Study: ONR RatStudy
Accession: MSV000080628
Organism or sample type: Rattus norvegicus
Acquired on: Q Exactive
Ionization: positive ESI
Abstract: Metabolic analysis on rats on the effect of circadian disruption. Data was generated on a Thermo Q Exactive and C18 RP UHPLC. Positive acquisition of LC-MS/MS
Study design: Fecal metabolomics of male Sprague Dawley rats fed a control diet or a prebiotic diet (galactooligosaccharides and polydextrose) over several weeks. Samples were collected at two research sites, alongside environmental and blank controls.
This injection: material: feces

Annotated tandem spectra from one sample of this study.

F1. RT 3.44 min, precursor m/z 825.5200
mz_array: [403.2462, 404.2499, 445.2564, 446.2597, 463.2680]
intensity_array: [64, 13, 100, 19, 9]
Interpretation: Unassigned.

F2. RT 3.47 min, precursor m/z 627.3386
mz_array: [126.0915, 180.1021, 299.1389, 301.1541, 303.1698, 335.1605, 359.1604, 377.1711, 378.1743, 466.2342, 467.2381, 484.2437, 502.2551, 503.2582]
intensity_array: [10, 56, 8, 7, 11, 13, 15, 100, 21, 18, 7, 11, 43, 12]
ann: ["C7H12NO+", "C10H14NO2+", "C17H19N2O3+", "C17H21N2O3+", "C17H23N2O3+", "C17H23N2O5+", "C19H23N2O5+", "C19H25N2O6+", null, "C26H32N3O5+ (C7H15NO3 lost)", null, "C26H34N3O6+ (C7H13NO2 lost)", "C26H36N3O7+ (C7H11NO lost)", null]
Interpretation: Likely formula C33H46N4O8 ([M+H]+, ion C33H47N4O8+). Confidence 0.97.

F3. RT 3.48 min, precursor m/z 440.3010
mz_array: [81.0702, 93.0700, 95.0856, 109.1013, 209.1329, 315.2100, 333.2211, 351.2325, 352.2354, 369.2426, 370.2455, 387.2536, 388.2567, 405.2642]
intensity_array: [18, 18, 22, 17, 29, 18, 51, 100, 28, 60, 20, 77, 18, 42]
ann: ["C6H9+", "C7H9+", "C7H11+", "C8H13+", "C16H17+", null, null, "C24H31O2+ (H11NO4 lost)", null, "C24H33O3+ (H9NO3 lost)", null, "C24H35O4+ (2 H2O + NH3 lost)", null, "C24H37O5+ (H2O + NH3 lost)"]
Interpretation: Likely formula C24H38O6 ([M+NH4]+, ion C24H42NO6+). Confidence 0.92.
Ranked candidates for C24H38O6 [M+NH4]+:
CC(CCC(=O)O)C1CCC2C3C(O)C(=O)C4CC(O)CCC4(C)C3CC(O)C12C 0.09
Monoketocholic acid, CC(CCC(=O)O)C1CCC2C3C(O)CC4CC(O)CC(=O)C4(C)C3CC(O)C12C 0.07
CC(CCC(=O)O)C1CCC2C3C(O)CC4CC(=O)C(O)CC4(C)C3CC(O)C12C 0.07
other 0.77

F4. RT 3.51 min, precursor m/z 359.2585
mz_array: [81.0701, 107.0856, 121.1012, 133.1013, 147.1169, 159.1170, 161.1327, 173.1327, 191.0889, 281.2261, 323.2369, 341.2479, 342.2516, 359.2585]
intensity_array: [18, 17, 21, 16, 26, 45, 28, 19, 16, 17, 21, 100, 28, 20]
ann: ["C6H9+", "C8H11+", "C9H13+", "C10H13+", "C11H15+", "C12H15+", "C12H17+ (C11H18O3 lost)", "C13H17+ (C10H18O3 lost)", null, null, "C23H31O+ (2 H2O lost)", "C23H33O2+ (H2O lost)", null, "C23H35O3+ (precursor)"]
Interpretation: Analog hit: Muricholic acid | CC(CCC(=O)O)C1CCC2C3C(O)C(O)C4CC(O)CCC4(C)C3CCC12C | [M+H-2H2O]+ | delta -14.0157 | -CH2. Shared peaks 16, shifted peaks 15. Ion formula C23H35O3+. The scaffold is a hypothesis.

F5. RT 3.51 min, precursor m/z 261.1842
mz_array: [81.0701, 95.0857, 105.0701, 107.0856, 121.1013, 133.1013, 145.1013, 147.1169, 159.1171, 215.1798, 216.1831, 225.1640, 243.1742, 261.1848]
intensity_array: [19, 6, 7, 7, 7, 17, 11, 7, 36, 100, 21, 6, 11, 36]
ann: ["C6H9+ (C11H16O2 lost)", "C7H11+ (C10H14O2 lost)", "C8H9+ (C9H16O2 lost)", "C8H11+ (C9H14O2 lost)", "C9H13+ (C8H12O2 lost)", "C10H13+ (C7H12O2 lost)", "C11H13+ (C6H12O2 lost)", "C11H15+ (C6H10O2 lost)", "C12H15+ (C5H10O2 lost)", "C16H23+ (CH2O2 lost)", null, "C17H21+ (2 H2O lost)", "C17H23O+ (H2O lost)", "C17H25O2+ (precursor)"]
Interpretation: Likely formula C17H24O2 ([M+H]+, ion C17H25O2+). Confidence 0.71.

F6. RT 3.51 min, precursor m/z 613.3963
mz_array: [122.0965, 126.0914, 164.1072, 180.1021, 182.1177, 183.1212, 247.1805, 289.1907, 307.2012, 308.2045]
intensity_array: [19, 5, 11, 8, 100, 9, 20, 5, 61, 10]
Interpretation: Unassigned.

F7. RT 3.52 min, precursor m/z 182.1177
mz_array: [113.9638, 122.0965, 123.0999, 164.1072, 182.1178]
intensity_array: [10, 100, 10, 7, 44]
ann: [null, "C8H12N+ (C2H4O2 lost)", null, "C10H14NO+ (H2O lost)", "C10H16NO2+ (precursor)"]
Interpretation: Likely formula C10H15NO2 ([M+H]+, ion C10H16NO2+). Confidence 0.98.
Ranked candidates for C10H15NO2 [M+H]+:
3-(2,4,5-trimethyl-1H-pyrrol-3-yl)propanoic acid, Cc1[nH]c(C)c(CCC(=O)O)c1C 0.13
3-(3,4,5-trimethyl-1H-pyrrol-2-yl)propanoic acid, Cc1[nH]c(CCC(=O)O)c(C)c1C 0.06
other 0.81

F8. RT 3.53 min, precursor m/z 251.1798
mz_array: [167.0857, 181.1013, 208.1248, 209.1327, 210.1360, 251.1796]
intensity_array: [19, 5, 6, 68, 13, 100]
ann: ["C13H11+ (C6H12 lost)", "C14H13+ (C5H10 lost)", null, "C16H17+ (C3H6 lost)", null, "C19H23+ (precursor)"]
Interpretation: Composition C19H23+; not identified further. Confidence 1.00.

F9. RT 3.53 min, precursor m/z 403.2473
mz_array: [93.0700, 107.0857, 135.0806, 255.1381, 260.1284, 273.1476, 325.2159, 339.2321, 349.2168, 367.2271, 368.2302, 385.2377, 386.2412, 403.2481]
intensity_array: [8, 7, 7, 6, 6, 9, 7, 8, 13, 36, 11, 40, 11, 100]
ann: ["C7H9+", "C8H11+", "C9H11O+", "C17H19O2+ (C7H16O3 lost)", null, "C17H21O3+ (C7H14O2 lost)", "C22H29O2+ (C2H6O3 lost)", "C23H31O2+ (CH2O2 + H2O lost)", "C24H29O2+ (3 H2O lost)", "C24H31O3+ (2 H2O lost)", null, "C24H33O4+ (H2O lost)", null, "C24H35O5+ (precursor)"]
Interpretation: Composition C24H35O5+; not identified further. Confidence 0.99.

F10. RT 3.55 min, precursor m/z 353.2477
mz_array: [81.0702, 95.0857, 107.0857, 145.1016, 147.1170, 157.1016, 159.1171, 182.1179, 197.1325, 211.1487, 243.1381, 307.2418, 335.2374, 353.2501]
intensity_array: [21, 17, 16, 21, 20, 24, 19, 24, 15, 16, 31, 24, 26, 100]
ann: ["C6H9+", "C7H11+", "C8H11+", "C11H13+", "C11H15+", "C12H13+ (C12H20O2 lost)", "C12H15+ (C12H18O2 lost)", null, "C15H17+ (C9H16O2 lost)", "C16H19+ (C8H14O2 lost)", "C16H19O2+ (C8H14 lost)", "C23H31+ (CH2O2 lost)", "C24H31O+ (H2O lost)", "C24H33O2+ (precursor)"]
Interpretation: Composition C24H33O2+; not identified further. Possibly formed in the source. Confidence 0.99.

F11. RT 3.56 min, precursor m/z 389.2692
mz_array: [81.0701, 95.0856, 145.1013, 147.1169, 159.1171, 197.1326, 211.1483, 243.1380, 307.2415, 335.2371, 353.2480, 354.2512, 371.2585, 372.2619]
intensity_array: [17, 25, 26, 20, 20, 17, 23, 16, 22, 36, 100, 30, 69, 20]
ann: ["C6H9+", "C7H11+", "C11H13+", "C11H15+", "C12H15+", "C15H17+ (C9H20O4 lost)", "C16H19+ (C8H18O4 lost)", "C16H19O2+ (C8H18O2 lost)", "C23H31+ (CH6O4 lost)", "C24H31O+ (3 H2O lost)", "C24H33O2+ (2 H2O lost)", null, "C24H35O3+ (H2O lost)", null]
Interpretation: Composition C24H37O4+; not identified further. Possibly formed in the source. Confidence 1.00.

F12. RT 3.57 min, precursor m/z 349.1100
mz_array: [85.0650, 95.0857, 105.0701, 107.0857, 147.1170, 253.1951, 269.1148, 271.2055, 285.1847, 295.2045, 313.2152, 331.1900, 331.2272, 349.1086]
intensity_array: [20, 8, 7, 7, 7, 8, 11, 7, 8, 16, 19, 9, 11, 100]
ann: ["C5H9O+", "C7H11+", "C8H9+", "C8H11+", "C11H15+", null, "C15H18NaO3+ (CH4O2S lost)", null, null, null, null, null, null, "C16H22NaO5S+ (precursor)"]
Interpretation: Likely formula C16H22O5S ([M+Na]+, ion C16H22NaO5S+). Confidence 0.93.

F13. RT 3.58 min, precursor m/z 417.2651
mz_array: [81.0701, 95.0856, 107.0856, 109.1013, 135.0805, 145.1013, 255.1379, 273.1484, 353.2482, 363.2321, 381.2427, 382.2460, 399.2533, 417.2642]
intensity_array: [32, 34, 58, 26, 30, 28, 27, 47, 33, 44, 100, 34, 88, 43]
ann: ["C6H9+", "C7H11+", "C8H11+", "C8H13+", "C9H11O+", "C11H13+", "C17H19O2+ (C8H18O3 lost)", "C17H21O3+ (C8H16O2 lost)", "C24H33O2+ (CH2O2 + H2O lost)", "C25H31O2+ (3 H2O lost)", "C25H33O3+ (2 H2O lost)", null, "C25H35O4+ (H2O lost)", "C25H37O5+ (precursor)"]
Interpretation: Composition C25H37O5+; not identified further. Class: Prenol lipids. Confidence 1.00.

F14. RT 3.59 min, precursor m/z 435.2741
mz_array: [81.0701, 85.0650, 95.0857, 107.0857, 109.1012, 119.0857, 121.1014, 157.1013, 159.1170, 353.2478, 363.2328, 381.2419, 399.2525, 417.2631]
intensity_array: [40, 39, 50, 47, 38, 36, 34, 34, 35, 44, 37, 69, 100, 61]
ann: ["C6H9+", "C5H9O+", "C7H11+", "C8H11+", "C8H13+", "C9H11+", "C9H13+", "C12H13+", "C12H15+", "C24H33O2+ (CH6O4 lost)", "C25H31O2+ (H8O4 lost)", "C25H33O3+ (3 H2O lost)", "C25H35O4+ (2 H2O lost)", "C25H37O5+ (H2O lost)"]
Interpretation: Likely formula C25H38O6 ([M+H]+, ion C25H39O6+). Confidence 0.71.

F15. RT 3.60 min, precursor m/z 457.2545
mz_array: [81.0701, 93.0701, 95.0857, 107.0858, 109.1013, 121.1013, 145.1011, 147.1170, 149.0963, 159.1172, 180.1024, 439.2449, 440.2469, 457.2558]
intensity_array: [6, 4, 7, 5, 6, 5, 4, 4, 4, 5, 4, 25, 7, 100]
ann: ["C6H9+", "C7H9+", "C7H11+", "C8H11+", "C8H13+", "C9H13+", "C11H13+", "C11H15+", "C10H13O+", "C12H15+", null, "C25H36NaO5+ (H2O lost)", null, "C25H38NaO6+ (precursor)"]
Interpretation: Likely formula C25H38O6 ([M+Na]+, ion C25H38NaO6+). Class: Prenol lipids. Confidence 0.95.

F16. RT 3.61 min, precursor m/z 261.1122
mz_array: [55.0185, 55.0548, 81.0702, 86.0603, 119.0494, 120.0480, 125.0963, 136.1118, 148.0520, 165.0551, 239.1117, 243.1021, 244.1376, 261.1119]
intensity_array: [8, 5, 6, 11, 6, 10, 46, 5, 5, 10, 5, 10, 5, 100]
ann: ["C3H3O+", "C4H7+", "C6H9+ (C9H8O4 lost)", null, "C8H7O+ (C7H10O3 lost)", null, "C8H13O+ (C7H4O3 lost)", null, "C9H8O2+•", "C9H9O3+ (C6H8O lost)", null, "C15H15O3+ (H2O lost)", null, "C15H17O4+ (precursor)"]
Interpretation: Composition C15H17O4+; not identified further. Confidence 0.99.

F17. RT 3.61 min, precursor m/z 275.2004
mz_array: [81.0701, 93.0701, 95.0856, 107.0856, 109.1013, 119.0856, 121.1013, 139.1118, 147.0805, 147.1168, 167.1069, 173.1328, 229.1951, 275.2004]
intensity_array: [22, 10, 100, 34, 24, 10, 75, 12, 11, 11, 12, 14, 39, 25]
ann: ["C6H9+ (C12H18O2 lost)", "C7H9+ (C11H18O2 lost)", "C7H11+ (C11H16O2 lost)", "C8H11+ (C10H16O2 lost)", "C8H13+ (C10H14O2 lost)", "C9H11+ (C9H16O2 lost)", "C9H13+ (C9H14O2 lost)", "C9H15O+ (C9H12O lost)", "C10H11O+ (C8H16O lost)", "C11H15+ (C7H12O2 lost)", "C10H15O2+ (C8H12 lost)", "C13H17+ (C5H10O2 lost)", "C17H25+ (CH2O2 lost)", "C18H27O2+ (precursor)"]
Interpretation: Composition C18H27O2+; not identified further. Confidence 1.00.

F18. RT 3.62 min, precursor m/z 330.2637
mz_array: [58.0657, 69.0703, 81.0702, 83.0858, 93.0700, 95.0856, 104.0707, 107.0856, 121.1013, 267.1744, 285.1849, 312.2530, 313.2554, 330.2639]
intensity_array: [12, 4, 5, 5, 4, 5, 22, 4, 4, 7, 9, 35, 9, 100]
ann: ["C3H8N+", "C5H9+", "C6H9+", "C6H11+", "C7H9+", "C7H11+", "C4H10NO2+", "C8H11+", "C9H13+", null, null, "C18H34NO3+ (H2O lost)", null, "C18H36NO4+ (precursor)"]
Interpretation: Composition C18H36NO4+; not identified further. Confidence 0.97.

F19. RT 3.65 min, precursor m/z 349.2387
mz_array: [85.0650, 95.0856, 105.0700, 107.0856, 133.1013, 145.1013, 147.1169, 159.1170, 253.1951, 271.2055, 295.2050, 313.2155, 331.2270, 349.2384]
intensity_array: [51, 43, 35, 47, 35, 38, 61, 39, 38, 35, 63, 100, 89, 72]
ann: ["C5H9O+", "C7H11+", "C8H9+", "C8H11+", "C10H13+", "C11H13+", "C11H15+", "C12H15+ (C9H18O4 lost)", "C19H25+ (C2H8O4 lost)", "C19H27O+ (C2H6O3 lost)", "C21H27O+ (3 H2O lost)", "C21H29O2+ (2 H2O lost)", "C21H31O3+ (H2O lost)", "C21H33O4+ (precursor)"]
Interpretation: Likely formula C21H32O4 ([M+H]+, ion C21H33O4+). Confidence 0.72.
Ranked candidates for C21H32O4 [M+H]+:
Alfadolone, CC12CC(=O)C3C(CCC4CC(O)CCC43C)C1CCC2C(=O)CO 0.16
CC(=O)C1(O)CCC2C3CCC4CC(O)CCC4(C)C3C(=O)CC21C 0.09
CC(=O)C1CCC2C3CCC4CC(O)C(O)CC4(C)C3C(=O)CC12C 0.07
CC(=O)C1CCC2C3CC(=O)C4CC(O)C(O)CC4(C)C3CCC12C 0.05
CC(=O)C1(O)CCC2C3CC(=O)C4CC(O)CCC4(C)C3CCC21C 0.05
other 0.58

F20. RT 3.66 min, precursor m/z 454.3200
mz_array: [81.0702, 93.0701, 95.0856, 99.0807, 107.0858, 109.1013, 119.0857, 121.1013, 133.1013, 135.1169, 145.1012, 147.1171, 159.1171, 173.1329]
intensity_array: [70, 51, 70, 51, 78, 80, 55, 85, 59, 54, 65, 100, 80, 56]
ann: ["C6H9+", "C7H9+", "C7H11+", "C6H11O+", "C8H11+", "C8H13+", "C9H11+", "C9H13+", "C10H13+", "C10H15+", "C11H13+", "C11H15+", "C12H15+", "C13H17+"]
Interpretation: Composition C25H44NO6+; not identified further. Confidence 0.99.

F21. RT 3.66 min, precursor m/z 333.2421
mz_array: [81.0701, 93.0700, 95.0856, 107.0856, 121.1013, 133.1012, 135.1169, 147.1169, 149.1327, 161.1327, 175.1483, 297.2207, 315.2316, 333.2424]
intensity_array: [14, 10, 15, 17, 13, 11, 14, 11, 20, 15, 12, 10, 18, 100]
ann: ["C6H9+", "C7H9+", "C7H11+", "C8H11+", "C9H13+", "C10H13+", "C10H15+ (C11H18O3 lost)", "C11H15+ (C10H18O3 lost)", "C11H17+ (C10H16O3 lost)", "C12H17+ (C9H16O3 lost)", "C13H19+ (C8H14O3 lost)", "C21H29O+ (2 H2O lost)", "C21H31O2+ (H2O lost)", "C21H33O3+ (precursor)"]
Interpretation: Composition C21H33O3+; not identified further. Confidence 1.00.

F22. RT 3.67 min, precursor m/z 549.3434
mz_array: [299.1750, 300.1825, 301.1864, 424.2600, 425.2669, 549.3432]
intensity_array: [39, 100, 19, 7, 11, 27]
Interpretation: Unassigned.

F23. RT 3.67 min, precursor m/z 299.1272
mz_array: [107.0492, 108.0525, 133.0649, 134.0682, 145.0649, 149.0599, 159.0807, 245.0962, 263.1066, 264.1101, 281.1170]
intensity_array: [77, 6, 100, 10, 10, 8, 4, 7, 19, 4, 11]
ann: ["C7H7O+ (*Cc1cccc(O)c1)", null, "C9H9O+ (C9H10O3 lost)", null, "C10H9O+ (C8H10O3 lost)", "C9H9O2+ (C9H10O2 lost)", "C11H11O+ (C7H8O3 lost)", "C18H13O+ (3 H2O lost)", "C18H15O2+ (2 H2O lost)", null, "C18H17O3+ (H2O lost)"]
Interpretation: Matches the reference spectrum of Enterolactone. Formula C18H18O4, ion [M+H]+, structure O=C1OCC(Cc2cccc(O)c2)C1Cc1cccc(O)c1.

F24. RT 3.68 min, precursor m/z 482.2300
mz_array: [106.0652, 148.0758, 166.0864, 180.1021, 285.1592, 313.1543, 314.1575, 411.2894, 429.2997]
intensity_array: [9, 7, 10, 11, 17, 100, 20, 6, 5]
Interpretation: Not annotated.

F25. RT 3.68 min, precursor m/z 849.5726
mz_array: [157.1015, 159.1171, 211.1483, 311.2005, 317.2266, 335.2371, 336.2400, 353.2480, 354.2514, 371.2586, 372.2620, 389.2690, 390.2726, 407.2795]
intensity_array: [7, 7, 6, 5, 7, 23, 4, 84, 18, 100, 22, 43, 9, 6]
ann: ["C12H13+", "C12H15+", "C16H19+", "C21H27O2+", "C24H29+", "C24H31O+", null, "C24H33O2+", null, "C24H35O3+", null, "C24H37O4+", null, "C24H39O5+"]
Interpretation: Composition C48H81O12+; not identified further. Class: Steroids and steroid derivatives. Confidence 1.00.
Ranked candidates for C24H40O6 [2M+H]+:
CC(CCC(=O)O)C1CCC2C3C(O)C(O)C4CC(O)CCC4(C)C3CC(O)C12C 0.30
1beta-Hydroxycholic acid, CC(CCC(=O)O)C1CCC2C3C(O)CC4CC(O)CC(O)C4(C)C3CC(O)C12C 0.07
2b-Hydroxycholate, CC(CCC(=O)O)C1CCC2C3C(O)CC4CC(O)C(O)CC4(C)C3CC(O)C12C 0.06
CC(CCC(=O)O)C1CCC2C3C(O)CC4(O)CC(O)CCC4(C)C3CC(O)C12C 0.04
other 0.53

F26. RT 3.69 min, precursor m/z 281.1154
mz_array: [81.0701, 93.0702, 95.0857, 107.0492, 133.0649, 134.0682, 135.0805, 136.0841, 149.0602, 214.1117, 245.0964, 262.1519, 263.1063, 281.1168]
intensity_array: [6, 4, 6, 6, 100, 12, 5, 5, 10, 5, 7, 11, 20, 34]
ann: ["C6H9+", "C7H9+ (C11H8O3 lost)", "C7H11+ (C11H6O3 lost)", "C7H7O+ (C11H10O2 lost)", "C9H9O+ (C9H8O2 lost)", null, "C9H11O+ (C9H6O2 lost)", null, "C9H9O2+ (C9H8O lost)", null, "C18H13O+ (2 H2O lost)", null, "C18H15O2+ (H2O lost)", "C18H17O3+ (precursor)"]
Interpretation: Composition C18H17O3+; not identified further. Class: Furanoid lignans. Confidence 0.98.

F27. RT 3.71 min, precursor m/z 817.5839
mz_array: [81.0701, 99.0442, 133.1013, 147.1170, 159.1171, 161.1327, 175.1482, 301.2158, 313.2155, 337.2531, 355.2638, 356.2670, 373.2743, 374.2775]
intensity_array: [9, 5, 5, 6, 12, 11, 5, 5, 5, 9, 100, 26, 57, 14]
ann: ["C6H9+", "C5H7O2+", "C10H13+", "C11H15+", "C12H15+", "C12H17+", "C13H19+", "C20H29O2+", "C21H29O2+", "C24H33O+", "C24H35O2+", null, "C24H37O3+", null]
Interpretation: Composition C48H81O10+; not identified further. Confidence 1.00.
Ranked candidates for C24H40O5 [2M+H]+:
cholic acid, CC(CCC(=O)O)C1CCC2C3C(O)CC4CC(O)CCC4(C)C3CC(O)C12C 0.30
other 0.70

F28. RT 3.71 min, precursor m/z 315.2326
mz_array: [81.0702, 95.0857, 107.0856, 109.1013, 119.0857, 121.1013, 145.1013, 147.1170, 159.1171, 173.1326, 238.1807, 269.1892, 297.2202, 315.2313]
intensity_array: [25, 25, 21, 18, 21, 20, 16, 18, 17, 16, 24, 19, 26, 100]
ann: ["C6H9+", "C7H11+", "C8H11+", "C8H13+", "C9H11+ (C12H20O2 lost)", "C9H13+ (C12H18O2 lost)", "C11H13+ (C10H18O2 lost)", "C11H15+ (C10H16O2 lost)", "C12H15+ (C9H16O2 lost)", "C13H17+ (C8H14O2 lost)", null, "C19H25O+ (C2H6O lost)", "C21H29O+ (H2O lost)", "C21H31O2+ (precursor)"]
Interpretation: Composition C21H31O2+; not identified further. Confidence 1.00.

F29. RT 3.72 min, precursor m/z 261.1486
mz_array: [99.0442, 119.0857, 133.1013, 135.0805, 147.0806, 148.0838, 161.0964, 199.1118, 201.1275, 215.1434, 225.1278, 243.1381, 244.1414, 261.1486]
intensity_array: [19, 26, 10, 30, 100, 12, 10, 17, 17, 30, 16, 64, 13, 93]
ann: ["C5H7O2+ (C11H14O lost)", "C9H11+ (C7H10O3 lost)", "C10H13+ (C6H8O3 lost)", "C9H11O+ (C7H10O2 lost)", "C10H11O+ (C6H10O2 lost)", null, "C11H13O+ (C5H8O2 lost)", "C14H15O+ (C2H6O2 lost)", "C14H17O+ (C2H4O2 lost)", "C15H19O+ (CH2O2 lost)", "C16H17O+ (2 H2O lost)", "C16H19O2+ (H2O lost)", null, "C16H21O3+ (precursor)"]
Interpretation: Composition C16H21O3+; not identified further. Confidence 1.00.

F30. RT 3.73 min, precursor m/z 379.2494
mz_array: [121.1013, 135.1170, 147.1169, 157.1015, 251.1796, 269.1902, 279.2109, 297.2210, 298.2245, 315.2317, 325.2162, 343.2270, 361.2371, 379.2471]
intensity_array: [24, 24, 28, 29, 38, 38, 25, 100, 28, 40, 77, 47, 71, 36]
ann: ["C9H13+", "C10H15+", "C11H15+", "C12H13+", "C19H23+ (C3H12O5 lost)", "C19H25O+ (C3H10O4 lost)", "C21H27+ (CH8O5 lost)", "C21H29O+ (CH6O4 lost)", null, "C21H31O2+ (CH2O2 + H2O lost)", "C22H29O2+ (3 H2O lost)", "C22H31O3+ (2 H2O lost)", "C22H33O4+ (H2O lost)", "C22H35O5+ (precursor)"]
Interpretation: Likely formula C22H34O5 ([M+H]+, ion C22H35O5+). Confidence 0.97.

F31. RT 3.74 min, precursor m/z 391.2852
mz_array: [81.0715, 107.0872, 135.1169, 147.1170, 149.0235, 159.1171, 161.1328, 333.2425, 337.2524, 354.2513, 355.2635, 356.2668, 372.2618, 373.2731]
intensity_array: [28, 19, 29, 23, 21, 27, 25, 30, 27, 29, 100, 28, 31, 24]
ann: [null, null, "C10H15+", "C11H15+", "C8H5O3+", "C12H15+", "C12H17+", "C21H33O3+ (C3H6O lost)", "C24H33O+ (3 H2O lost)", null, "C24H35O2+ (2 H2O lost)", null, null, "C24H37O3+ (H2O lost)"]
Interpretation: Composition C24H39O4+; not identified further. Confidence 0.99.
Ranked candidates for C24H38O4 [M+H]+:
CC(CCC(=O)O)C1CCC2C3CC(=O)C4CC(O)CCC4(C)C3CCC12C 0.07
3beta,7beta-Dihydroxychol-5-en-24-oic Acid, CC(CCC(=O)O)C1CCC2C3C(O)C=C4CC(O)CCC4(C)C3CCC12C 0.04
other 0.89

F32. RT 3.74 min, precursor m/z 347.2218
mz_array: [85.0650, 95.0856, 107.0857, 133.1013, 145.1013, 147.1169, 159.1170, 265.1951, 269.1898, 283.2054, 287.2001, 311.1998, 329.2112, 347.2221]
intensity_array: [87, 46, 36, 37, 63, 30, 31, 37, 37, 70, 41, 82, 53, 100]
ann: ["C5H9O+", "C7H11+", "C8H11+", "C10H13+", "C11H13+", "C11H15+", "C12H15+ (C9H16O4 lost)", "C20H25+ (CH6O4 lost)", "C19H25O+ (C2H6O3 lost)", "C20H27O+ (CH2O2 + H2O lost)", "C19H27O2+ (C2H4O2 lost)", "C21H27O2+ (2 H2O lost)", "C21H29O3+ (H2O lost)", "C21H31O4+ (precursor)"]
Interpretation: Likely formula C21H30O4 ([M+H]+, ion C21H31O4+). Confidence 0.82.

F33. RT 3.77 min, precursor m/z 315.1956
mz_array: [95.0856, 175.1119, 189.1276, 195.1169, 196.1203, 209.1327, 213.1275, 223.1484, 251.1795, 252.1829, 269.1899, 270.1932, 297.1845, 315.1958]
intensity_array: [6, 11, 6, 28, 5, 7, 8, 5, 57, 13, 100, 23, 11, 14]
ann: ["C7H11+", "C12H15O+ (C8H12O2 lost)", "C13H17O+ (C7H10O2 lost)", "C15H15+ (C5H12O3 lost)", null, "C16H17+ (C4H10O3 lost)", "C15H17O+ (C5H10O2 lost)", "C17H19+ (C3H8O3 lost)", "C19H23+ (CH2O2 + H2O lost)", null, "C19H25O+ (CH2O2 lost)", null, "C20H25O2+ (H2O lost)", "C20H27O3+ (precursor)"]
Interpretation: Composition C20H27O3+; not identified further. Confidence 1.00.
